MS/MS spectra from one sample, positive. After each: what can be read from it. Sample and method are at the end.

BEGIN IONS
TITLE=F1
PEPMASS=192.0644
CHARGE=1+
77.0418 33
89.0394 32
91.0569 351
104.0429 30
107.0495 67
116.0489 40
117.0567 358 C8H7N+•
118.0649 278 C8H8N+
119.0471 177
128.0489 108 C9H6N+
129.0457 53
133.0480 36
146.0603 999 C9H8NO+
147.0603 131
148.0660 29
150.1071 31
162.0552 35
END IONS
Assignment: [M+H]+, C10H9NO3, O=C(O)Cc1c[nH]c2ccc(O)cc12, 5-hydroxyindole-3-acetic acid [level 2]. Compound class: Organoheterocyclic compounds > Indoles and derivatives. Retention 168 s.

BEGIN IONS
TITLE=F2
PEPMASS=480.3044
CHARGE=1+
86.0993 31
90.0936 30
101.0771 25
104.1062 100 C5H14NO+
105.1054 41
123.1165 30
125.0046 36
131.0899 35
184.0728 999
185.0770 103
240.1184 35
258.1058 64
297.2273 42
321.1291 27
462.2811 40
462.3229 34
END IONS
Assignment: LPC 15:1, C23H46NO7P, [M+H]+; lysophosphatidylcholine by its class-specific fragments. Retention 355 s.

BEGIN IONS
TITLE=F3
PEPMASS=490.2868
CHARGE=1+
86.0968 37 C5H12N+
104.1079 389 C5H14NO+
105.1109 25
146.9817 252 C2H5NaO4P+
164.9927 23
184.0718 32
285.2413 361 C17H33O3+
286.2448 54
387.1885 29 C17H33NaO6P+
431.2155 999 C19H37NaO7P+
432.2184 201
433.2249 29
490.2860 61 C22H46NNaO7P+ precursor
END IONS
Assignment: Lipid LPC 14:0 (C22H46NO7P, [M+Na]+), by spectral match. Belongs to lysophosphatidylcholine. Retention 361 s.

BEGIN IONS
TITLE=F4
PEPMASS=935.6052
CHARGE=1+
104.1079 78 C5H14NO+
184.0732 80
450.2968 32
468.3069 999
469.3102 244
470.3124 37
490.2902 33
571.4057 21
935.6108 152 C44H93N2O14P2+ precursor
END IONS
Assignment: Composition C44H93N2O14P2+; not identified further. Class: Glycerophospholipids. Retention 361 s.

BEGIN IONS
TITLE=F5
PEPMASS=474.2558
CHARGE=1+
97.1007 42 C7H13+
109.1033 43
120.9672 156
121.1026 36
135.1174 51 C10H15+
145.9972 99 C2H6NNaO3P+
176.9914 55 C3H7NaO5P+
195.0020 413 C3H9NaO6P+
311.2552 687 C17H36NaO3+
312.2594 176
333.2433 64
351.2442 93
413.2063 204 C19H35NaO6P+
414.2075 50
431.2153 999 C19H37NaO7P+
432.2218 283
447.1772 65
474.2590 47 C21H42NNaO7P+ precursor
END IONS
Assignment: Composition C21H42NNaO7P+; not identified further. Class: Glycerophospholipids. Retention 369 s.

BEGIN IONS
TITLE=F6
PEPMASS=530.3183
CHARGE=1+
86.0988 39
104.1076 720 C5H14NO+
105.1095 39
109.1043 46
146.9809 387 C2H5NaO4P+
181.0294 39
184.0738 186
185.0750 62
221.0140 62
313.2720 132 C19H37O3+
325.2737 259 C20H37O3+
326.2787 101
427.2206 56 C20H37NaO6P+
471.2470 999 C22H41NaO7P+
472.2510 174
473.2482 47
483.2484 64
530.3195 86 C25H50NNaO7P+ precursor
END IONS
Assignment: Composition C25H50NNaO7P+; not identified further. Class: Glycerophospholipids. Retention 389 s.

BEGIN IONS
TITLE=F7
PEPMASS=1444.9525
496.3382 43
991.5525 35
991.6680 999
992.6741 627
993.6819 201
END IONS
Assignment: No confident match or formula. Retention 396 s.

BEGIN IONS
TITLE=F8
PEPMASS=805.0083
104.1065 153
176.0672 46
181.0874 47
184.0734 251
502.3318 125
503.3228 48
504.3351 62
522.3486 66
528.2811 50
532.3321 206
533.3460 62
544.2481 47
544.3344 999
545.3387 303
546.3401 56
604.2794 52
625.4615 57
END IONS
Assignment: No confident match or formula. Retention 408 s.

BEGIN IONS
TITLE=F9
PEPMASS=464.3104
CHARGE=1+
84.0801 34
95.0867 80
98.0958 49
98.9846 78
109.1024 22
155.0094 83
194.1881 21
292.2987 999 C20H38N+
293.3015 237
310.3084 265
311.3108 60
327.2838 50
390.2802 58
446.2993 31
464.3067 27
END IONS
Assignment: [M+H]+ of LPE O-18:2, C23H46NO6P; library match, given at the level the spectrum supports. The chain is known only by its carbons and double bonds. Class: ether lysophosphatidylethanolamine. Retention 411 s.

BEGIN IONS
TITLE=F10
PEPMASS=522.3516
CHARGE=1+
86.0979 41
98.9847 43 H4O4P+
104.1078 174 C5H14NO+
105.1090 23
124.9984 53
135.1139 20
155.0100 43 C3H8O5P+
173.0188 67
184.0726 999
185.0762 59
247.2405 21
258.1055 25
265.2557 24
339.2873 398
340.2924 62
352.2800 37
522.3564 43 C26H53NO7P+ precursor
END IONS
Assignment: Fragments are those of a lysophosphatidylcholine. Mass fits LPC 18:1, C26H52NO7P, as [M+H]+. Retention 415 s.

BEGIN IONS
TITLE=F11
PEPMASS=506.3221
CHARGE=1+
86.0975 67
98.9849 30
104.1076 356 C5H14NO+
124.9997 159 C2H6O4P+
155.0103 21
181.0249 112
184.0721 999
240.0964 94
327.2862 24
337.2724 43 C21H37O3+
365.3035 123 C23H41O3+
366.3050 28
END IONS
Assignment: Composition C25H49NO7P+; not identified further. Class: Glycerophospholipids. Retention 415 s.

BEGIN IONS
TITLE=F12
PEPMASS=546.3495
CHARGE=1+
86.0967 91 C5H12N+
104.1076 297 C5H14NO+
109.0981 55
123.1182 50
146.9822 993 C2H5NaO4P+
147.9830 73
184.0736 999
197.1486 53
207.9993 279 C3H8NNaO6P+
285.2772 56 C18H37O2+
339.2908 92 C21H39O3+
341.3047 659 C21H41O3+
342.3044 123
343.2991 57
459.2468 208 C21H41NaO7P+
487.2770 408 C23H45NaO7P+
488.2746 107 C22H44NNaO7P+
546.3544 216 C26H54NNaO7P+ precursor
END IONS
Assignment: Composition C26H54NNaO7P+; not identified further. Class: Glycerophospholipids. Retention 426 s.

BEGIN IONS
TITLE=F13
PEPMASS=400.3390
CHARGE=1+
84.0823 30
85.0297 999
85.0881 23
86.0320 22
95.0858 26
129.0780 25
144.1006 235
145.1010 35
239.2310 30
284.2640 23
341.2672 64 C20H37O4+
400.3409 205 C23H46NO4+ precursor
END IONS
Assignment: Level 3: CAR 16:0 | C23H45NO4 | [M+H]+. Retention 432 s.

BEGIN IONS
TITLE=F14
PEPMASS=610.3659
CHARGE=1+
94.0655 71 C6H8N+
104.1073 46 C5H14NO+
112.0765 137 C6H10NO+
120.0483 40
147.1259 53
151.0789 49
154.0854 343 C8H12NO2+
172.0964 999 C8H14NO3+
173.1009 205
190.0996 40
200.1250 60
265.0109 54 C8H10O8P+
333.2022 42
337.2438 49
341.3029 436
342.2979 84
365.1853 47
462.2756 64 C26H41NO4P+
END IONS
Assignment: C29H57NO10P+; most likely C29H56NO10P as [M+H]+. No structure assigned. Class: Glycerophospholipids. Retention 444 s.
Candidates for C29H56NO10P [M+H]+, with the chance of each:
CCCCCCCCCCCCCCCCCC(=O)OCC(O)COP(=O)(O)OCC(NC(=O)CCCC)C(=O)O, p=24%
CCCCCCCCCCCCCCCCCC(=O)OCC(O)COP(=O)(O)OCCNC(=O)CCCCC(=O)O (in silico), p=3%
not listed, p=73%

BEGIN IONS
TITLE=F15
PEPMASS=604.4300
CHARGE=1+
86.0915 54
98.9844 88 H4O4P+
104.1071 255 C5H14NO+
106.0500 52 C3H8NO3+
125.0022 129
151.0901 48
184.0727 999
185.0748 102
186.0576 54
187.1334 50 C10H19O3+
223.1586 49
250.1828 57
341.3048 432 C21H41O3+
342.3029 89
349.2134 202 C17H34O5P+
363.1760 49
420.3479 74 C26H46NO3+
586.4042 60
END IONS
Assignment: Lipid: LPC 24:2 (C32H62NO7P, [M+H]+). Retention 497 s.

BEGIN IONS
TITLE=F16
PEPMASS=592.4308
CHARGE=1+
104.1064 249 C5H14NO+
124.9987 61
125.9990 40
131.0865 41
135.1190 33
137.0948 36
153.0962 41
164.9329 33
175.0253 46
184.0731 999
185.0733 68
235.1015 37
239.0889 55
242.2038 38
253.1370 39
258.1130 34
574.4343 34
592.4352 129 C31H63NO7P+ precursor
END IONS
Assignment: LPC 23:1, C31H62NO7P, [M+H]+; lysophosphatidylcholine by its class-specific fragments. Double-bond position and branching are not determined. Retention 508 s.

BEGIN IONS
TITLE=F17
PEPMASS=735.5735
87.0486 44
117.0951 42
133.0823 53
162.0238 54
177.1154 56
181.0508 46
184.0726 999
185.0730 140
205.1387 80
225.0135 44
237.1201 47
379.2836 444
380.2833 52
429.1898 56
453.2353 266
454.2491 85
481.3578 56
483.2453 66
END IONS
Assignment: Not annotated. Retention 509 s.

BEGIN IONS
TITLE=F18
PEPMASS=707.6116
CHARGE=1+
184.0714 21
363.2847 111
364.2883 44
365.3006 999 C21H42NaO3+
366.3040 230
367.3062 35
377.2419 65
END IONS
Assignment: Composition C42H84NaO6+; not identified further. Retention 528 s.

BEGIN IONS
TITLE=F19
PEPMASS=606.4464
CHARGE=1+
86.0978 24
89.0575 22
104.1083 186
105.1135 31
111.0791 22
123.0434 34
124.9978 55
149.0229 30
184.0730 999
184.8924 22
185.0728 51
186.0747 34
203.0878 22
258.1202 21
327.2210 204 C21H29NO2+•
328.2333 30
606.4504 56 C32H65NO7P+ precursor
END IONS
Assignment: lysophosphatidylcholine; LPC 24:1; C32H64NO7P; [M+H]+. Retention 538 s.

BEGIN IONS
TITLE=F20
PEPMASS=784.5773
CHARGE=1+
86.0965 41 C5H12N+
133.0871 40
146.9813 510
164.9852 22
184.0726 999
185.0764 44
191.1236 34
443.2463 23
576.5075 21
579.5308 75
598.4970 21
599.4807 21
601.5121 83
602.5158 46 C38H68NO4+
722.4729 25
725.5031 127
726.5052 37
784.5793 122 C44H83NO8P+ precursor
END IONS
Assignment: Lipid PC 36:3 (C44H82NO8P, [M+H]+); chains and positions are not fixed. Retention 567 s.

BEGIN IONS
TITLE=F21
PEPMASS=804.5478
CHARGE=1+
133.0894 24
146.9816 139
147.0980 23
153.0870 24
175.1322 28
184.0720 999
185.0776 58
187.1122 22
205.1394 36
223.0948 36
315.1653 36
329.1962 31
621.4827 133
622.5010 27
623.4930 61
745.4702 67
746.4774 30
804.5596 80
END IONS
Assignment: Composition C46H79NO8P+; not identified further. Class: Glycerophospholipids. Retention 567 s.

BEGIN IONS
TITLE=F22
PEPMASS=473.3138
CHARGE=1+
121.0518 34
135.0013 188
137.0957 36
183.0421 32
200.9547 54
209.0151 81
249.0657 452
250.0701 84
285.2490 45
305.1298 999 C17H22O3P+
306.1324 133
341.3045 66
342.3064 55
361.1926 816 C21H30O3P+
362.1946 227
363.2069 42 C21H32O3P+
365.3455 32
417.2580 113
END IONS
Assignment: C29H46O3P+; most likely C29H45O3P as [M+H]+. No structure assigned. Class: Benzene and substituted derivatives. Retention 576 s.
Candidates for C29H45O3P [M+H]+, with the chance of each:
CC(C)(C)c1ccc(OP(C)(=O)Oc2ccc(C(C)(C)C)cc2C(C)(C)C)c(C(C)(C)C)c1, p=25%
bis(2,4-ditert-butylphenyl) methyl phosphite, COP(Oc1ccc(C(C)(C)C)cc1C(C)(C)C)Oc1ccc(C(C)(C)C)cc1C(C)(C)C, p=14%
Cc1cc(C(C)(C)C)c(OP(O)Oc2ccc(C(C)(C)C)cc2C(C)(C)C)c(C(C)(C)C)c1, p=11%
not listed, p=50%

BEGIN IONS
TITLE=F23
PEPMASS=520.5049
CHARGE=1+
123.0457 62
131.0908 62
135.0022 59
137.1311 52
147.0025 60
173.1053 57
185.1138 59
195.0906 85
218.1295 58
252.2648 128
264.1627 60
264.2677 999 C18H34N+
265.2682 188
282.2762 110
283.2882 69
295.2074 54
349.1542 67
481.2833 81
END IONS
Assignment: Head-group and chain ions give ceramide: Cer 18:1;O2/16:0, C34H67NO3, [M+H-H2O]+. Retention 720 s.

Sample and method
Species: Mus musculus
MS platform: maXis 4G
Treatment: vehicle
Material: colon
Extract: methanol-water (7:3)
Title: Bile acids gavage experiment
Tags: bile acids, mice
